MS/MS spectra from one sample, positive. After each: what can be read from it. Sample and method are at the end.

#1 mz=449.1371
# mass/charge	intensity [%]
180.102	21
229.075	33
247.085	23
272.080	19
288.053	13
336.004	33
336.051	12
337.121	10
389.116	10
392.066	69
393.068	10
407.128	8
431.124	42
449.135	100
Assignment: C17H19ClFN10O2+ fits the precursor and fragments; [M+H]+ of C17H18ClFN10O2. Structure not assigned. Retention time: 1.6 min.
Assigned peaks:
- m/z 449.135 C17H19ClFN10O2+ (precursor)
- m/z 431.124 C17H17ClFN10O+
- m/z 392.066 C13H10ClFN10O2+•
- m/z 272.080 C10H7FN9+
- m/z 247.085 C9H8FN8+
- m/z 229.075 C10H14ClN2O2+

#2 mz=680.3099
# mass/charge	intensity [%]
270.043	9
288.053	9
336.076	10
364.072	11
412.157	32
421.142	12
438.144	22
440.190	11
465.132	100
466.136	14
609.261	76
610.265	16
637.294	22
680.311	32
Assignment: Best formula C36H38FN9O4 as [M+H]+; not identified further. Retention time: 7.6 min.
Assigned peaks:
- m/z 680.311 C36H39FN9O4+ (precursor)
- m/z 609.261 C34H34FN6O4+
- m/z 465.132 C25H17N6O4+
- m/z 288.053 C12H7FN5O3+

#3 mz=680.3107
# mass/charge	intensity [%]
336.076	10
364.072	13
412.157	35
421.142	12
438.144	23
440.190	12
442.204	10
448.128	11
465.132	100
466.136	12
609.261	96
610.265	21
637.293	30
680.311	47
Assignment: Formula C36H38FN9O4 ([M+H]+), rings plus double bonds: 22. No structure assigned. Retention time: 8.2 min.
Assigned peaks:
- m/z 680.311 C36H39FN9O4+ (precursor)
- m/z 609.261 C34H34FN6O4+
- m/z 465.132 C25H17N6O4+

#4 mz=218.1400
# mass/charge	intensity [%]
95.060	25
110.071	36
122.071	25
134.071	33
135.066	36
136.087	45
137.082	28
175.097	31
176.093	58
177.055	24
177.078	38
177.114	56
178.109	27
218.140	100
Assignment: Tentative composition C11H16N5+. (p = 0.81). Retention time: 11.5 min.
Assigned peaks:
- m/z 218.140 C11H16N5+ (precursor)
- m/z 178.109 C8H12N5+
- m/z 176.093 C8H10N5+
- m/z 175.097 C9H11N4+
- m/z 137.082 C6H9N4+
- m/z 136.087 C7H10N3+
- m/z 135.066 C6H7N4+
- m/z 134.071 C7H8N3+
- m/z 122.071 C6H8N3+
- m/z 110.071 C5H8N3+
- m/z 95.060 C5H7N2+

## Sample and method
Acquired on: Q Exactive
Method: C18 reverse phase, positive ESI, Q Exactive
Run type: medium control
Material: fungal culture extract
Time: 3 weeks
Extract: ethyl acetate
Title: Chemical and Genetic Fungal Diversity
